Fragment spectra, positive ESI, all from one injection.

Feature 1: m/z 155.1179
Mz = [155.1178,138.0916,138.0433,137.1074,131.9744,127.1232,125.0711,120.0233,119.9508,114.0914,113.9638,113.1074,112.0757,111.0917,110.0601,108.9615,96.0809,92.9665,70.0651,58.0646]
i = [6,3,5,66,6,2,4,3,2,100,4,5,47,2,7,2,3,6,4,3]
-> The ion is C8H15N2O+. Estimated probability 1.00. Retention time: 696 s.
Fragment ions: 70.0651 C4H8N+; 110.0601 C6H8NO+; 112.0757 C6H10NO+; 113.1074 C6H13N2+; 114.0914 C6H12NO+; 125.0711 C6H9N2O+; 137.1074 C8H13N2+; 155.1178 precursor

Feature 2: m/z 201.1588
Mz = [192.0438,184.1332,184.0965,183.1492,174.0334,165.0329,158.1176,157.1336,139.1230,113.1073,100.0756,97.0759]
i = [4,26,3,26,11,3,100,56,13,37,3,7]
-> C10H21N2O2+; most likely C10H20N2O2 as [M+H]+. No structure assigned. Estimated probability 0.89. Retention time: 645 s.
Fragment ions: 97.0759 C5H9N2+; 113.1073 C6H13N2+; 139.1230 C8H15N2+; 157.1336 C8H17N2O+; 158.1176 C8H16NO2+; 183.1492 C10H19N2O+; 184.1332 C10H18NO2+

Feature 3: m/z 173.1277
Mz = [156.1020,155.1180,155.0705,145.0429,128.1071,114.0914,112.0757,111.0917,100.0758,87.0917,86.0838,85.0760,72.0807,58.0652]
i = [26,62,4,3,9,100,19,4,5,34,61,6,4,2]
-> The ion is C8H17N2O2+. Estimated probability 0.93. Retention time: 580 s.
Fragment ions: 72.0807 C4H10N+; 85.0760 C4H9N2+; 87.0917 C4H11N2+; 100.0758 C5H10NO+; 112.0757 C6H10NO+; 114.0914 C6H12NO+; 128.1071 C7H14NO+; 155.1180 C8H15N2O+; 156.1020 C8H14NO2+

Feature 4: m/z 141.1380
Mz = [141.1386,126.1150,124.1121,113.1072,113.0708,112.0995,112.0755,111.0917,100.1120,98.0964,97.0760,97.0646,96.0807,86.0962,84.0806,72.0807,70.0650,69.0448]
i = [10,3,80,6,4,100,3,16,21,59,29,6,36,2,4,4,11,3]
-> C8H17N2+; most likely C8H16N2 as [M+H]+. No structure assigned. Estimated probability 0.98. Retention time: 619 s.
Fragment ions: 70.0650 C4H8N+; 72.0807 C4H10N+; 84.0806 C5H10N+; 96.0807 C6H10N+; 97.0760 C5H9N2+; 98.0964 C6H12N+; 100.1120 C6H14N+; 111.0917 C6H11N2+; 113.1072 C6H13N2+; 124.1121 C8H14N+; 141.1386 precursor

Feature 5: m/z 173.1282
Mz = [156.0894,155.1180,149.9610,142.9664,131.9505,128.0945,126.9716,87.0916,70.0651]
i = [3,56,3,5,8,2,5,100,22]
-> C8H17N2O2+; most likely C8H16N2O2 as [M+H]+. No structure assigned. Estimated probability 0.90. Retention time: 679 s.
Fragment ions: 70.0651 C4H8N+; 87.0916 C4H11N2+; 155.1180 C8H15N2O+

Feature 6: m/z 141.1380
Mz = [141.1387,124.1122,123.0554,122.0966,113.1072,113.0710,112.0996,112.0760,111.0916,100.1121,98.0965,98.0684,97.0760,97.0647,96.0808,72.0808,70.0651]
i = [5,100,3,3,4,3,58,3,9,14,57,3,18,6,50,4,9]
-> The ion is C8H17N2+. Estimated probability 1.00. Retention time: 588 s.
Fragment ions: 70.0651 C4H8N+; 72.0808 C4H10N+; 96.0808 C6H10N+; 97.0760 C5H9N2+; 98.0965 C6H12N+; 100.1121 C6H14N+; 111.0916 C6H11N2+; 124.1122 C8H14N+; 141.1387 precursor

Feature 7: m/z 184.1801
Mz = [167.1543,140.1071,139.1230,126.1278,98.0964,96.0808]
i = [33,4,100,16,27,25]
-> Tentative composition C10H22N3+. Estimated probability 0.82. Retention time: 646 s.
Fragment ions: 96.0808 C6H10N+; 98.0964 C6H12N+; 126.1278 C8H16N+; 139.1230 C8H15N2+; 167.1543 C10H19N2+

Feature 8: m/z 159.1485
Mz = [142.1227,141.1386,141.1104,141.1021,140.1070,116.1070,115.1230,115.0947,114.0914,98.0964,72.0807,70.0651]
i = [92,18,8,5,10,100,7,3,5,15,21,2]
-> C8H19N2O+; most likely C8H18N2O as [M+H]+. No structure assigned. Estimated probability 0.88. Retention time: 624 s.
Fragment ions: 72.0807 C4H10N+; 98.0964 C6H12N+; 114.0914 C6H12NO+; 115.1230 C6H15N2+; 116.1070 C6H14NO+; 141.1386 C8H17N2+; 142.1227 C8H16NO+

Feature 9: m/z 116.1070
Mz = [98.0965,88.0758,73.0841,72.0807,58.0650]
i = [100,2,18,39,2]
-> The ion is C6H14NO+. Estimated probability 1.00. Retention time: 675 s.
Fragment ions: 72.0807 C4H10N+; 98.0965 C6H12N+

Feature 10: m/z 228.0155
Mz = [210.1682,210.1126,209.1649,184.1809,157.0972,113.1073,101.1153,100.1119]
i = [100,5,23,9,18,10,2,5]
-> No annotation. Retention time: 609 s.

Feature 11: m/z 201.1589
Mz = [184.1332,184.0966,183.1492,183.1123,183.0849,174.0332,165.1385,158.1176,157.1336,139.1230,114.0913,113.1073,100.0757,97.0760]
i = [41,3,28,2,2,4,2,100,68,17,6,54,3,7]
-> The ion is C10H21N2O2+. Estimated probability 0.99. Retention time: 611 s.
Fragment ions: 97.0760 C5H9N2+; 113.1073 C6H13N2+; 114.0913 C6H12NO+; 139.1230 C8H15N2+; 157.1336 C8H17N2O+; 158.1176 C8H16NO2+; 183.1492 C10H19N2O+; 184.1332 C10H18NO2+

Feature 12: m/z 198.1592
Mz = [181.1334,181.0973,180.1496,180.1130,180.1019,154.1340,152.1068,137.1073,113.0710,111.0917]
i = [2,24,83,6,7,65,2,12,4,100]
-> The ion is C10H20N3O+. Estimated probability 0.97. Retention time: 641 s.
Fragment ions: 111.0917 C6H11N2+; 113.0710 C5H9N2O+; 137.1073 C8H13N2+; 154.1340 C8H16N3+; 180.1496 C10H18N3+

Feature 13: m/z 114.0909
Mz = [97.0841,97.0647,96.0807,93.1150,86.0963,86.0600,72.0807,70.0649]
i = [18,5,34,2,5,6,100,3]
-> The ion is C6H12NO+. Estimated probability 1.00. Retention time: 591 s.
Fragment ions: 72.0807 C4H10N+; 86.0600 C4H8NO+; 86.0963 C5H12N+; 96.0807 C6H10N+; 97.0647 C6H9O+

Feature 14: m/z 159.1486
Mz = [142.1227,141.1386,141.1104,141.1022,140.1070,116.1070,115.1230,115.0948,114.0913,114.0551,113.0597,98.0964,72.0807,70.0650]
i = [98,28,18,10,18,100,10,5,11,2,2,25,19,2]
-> C8H19N2O+; most likely C8H18N2O as [M+H]+. No structure assigned. Estimated probability 0.88. Retention time: 590 s.
Fragment ions: 72.0807 C4H10N+; 98.0964 C6H12N+; 114.0913 C6H12NO+; 115.1230 C6H15N2+; 116.1070 C6H14NO+; 141.1386 C8H17N2+; 142.1227 C8H16NO+

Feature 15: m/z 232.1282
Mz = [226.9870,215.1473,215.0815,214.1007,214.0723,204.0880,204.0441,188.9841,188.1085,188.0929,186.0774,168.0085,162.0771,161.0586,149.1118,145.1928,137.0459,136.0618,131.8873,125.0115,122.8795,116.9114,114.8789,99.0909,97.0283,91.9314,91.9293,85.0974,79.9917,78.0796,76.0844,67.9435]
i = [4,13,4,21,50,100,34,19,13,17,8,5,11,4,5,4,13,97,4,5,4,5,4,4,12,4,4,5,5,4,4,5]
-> No confident match or formula. Retention time: 593 s.

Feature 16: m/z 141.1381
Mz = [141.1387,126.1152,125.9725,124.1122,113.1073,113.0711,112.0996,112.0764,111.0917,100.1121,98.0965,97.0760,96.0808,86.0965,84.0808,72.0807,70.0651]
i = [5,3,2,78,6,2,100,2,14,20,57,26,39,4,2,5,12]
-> C8H17N2+; most likely C8H16N2 as [M+H]+. No structure assigned. Estimated probability 0.98. Retention time: 655 s.
Fragment ions: 70.0651 C4H8N+; 72.0807 C4H10N+; 96.0808 C6H10N+; 97.0760 C5H9N2+; 98.0965 C6H12N+; 100.1121 C6H14N+; 111.0917 C6H11N2+; 113.1073 C6H13N2+; 124.1122 C8H14N+; 141.1387 precursor

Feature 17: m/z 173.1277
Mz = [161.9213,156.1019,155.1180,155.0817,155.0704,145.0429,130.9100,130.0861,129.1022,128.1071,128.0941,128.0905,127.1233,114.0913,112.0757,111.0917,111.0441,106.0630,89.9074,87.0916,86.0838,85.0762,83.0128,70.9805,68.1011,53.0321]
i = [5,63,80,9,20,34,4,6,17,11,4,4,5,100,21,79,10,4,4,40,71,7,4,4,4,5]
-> The ion is C8H17N2O2+. Estimated probability 0.93. Retention time: 616 s.
Fragment ions: 83.0128 C4H3O2+; 85.0762 C4H9N2+; 87.0916 C4H11N2+; 111.0917 C6H11N2+; 112.0757 C6H10NO+; 114.0913 C6H12NO+; 127.1233 C7H15N2+; 128.1071 C7H14NO+; 129.1022 C6H13N2O+; 130.0861 C6H12NO2+; 155.1180 C8H15N2O+; 156.1019 C8H14NO2+

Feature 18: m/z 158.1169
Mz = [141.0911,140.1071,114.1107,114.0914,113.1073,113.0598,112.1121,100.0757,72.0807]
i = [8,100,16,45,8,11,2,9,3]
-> C8H16NO2+; most likely C8H15NO2 as [M+H]+. No structure assigned. Estimated probability 0.88. Retention time: 620 s.
Fragment ions: 100.0757 C5H10NO+; 113.0598 C6H9O2+; 114.0914 C6H12NO+; 140.1071 C8H14NO+; 141.0911 C8H13O2+

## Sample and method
Source given for the study: environmental samples
Mass spectrometer: LTQ Orbitrap Velos Pro
Sample metadata: health: hydraulic fracturing unimpacted; setting: West Elk stream; material: stream water; treatment: DBNPA biocide; time: day 28; microcosm type: abiotic
Dataset: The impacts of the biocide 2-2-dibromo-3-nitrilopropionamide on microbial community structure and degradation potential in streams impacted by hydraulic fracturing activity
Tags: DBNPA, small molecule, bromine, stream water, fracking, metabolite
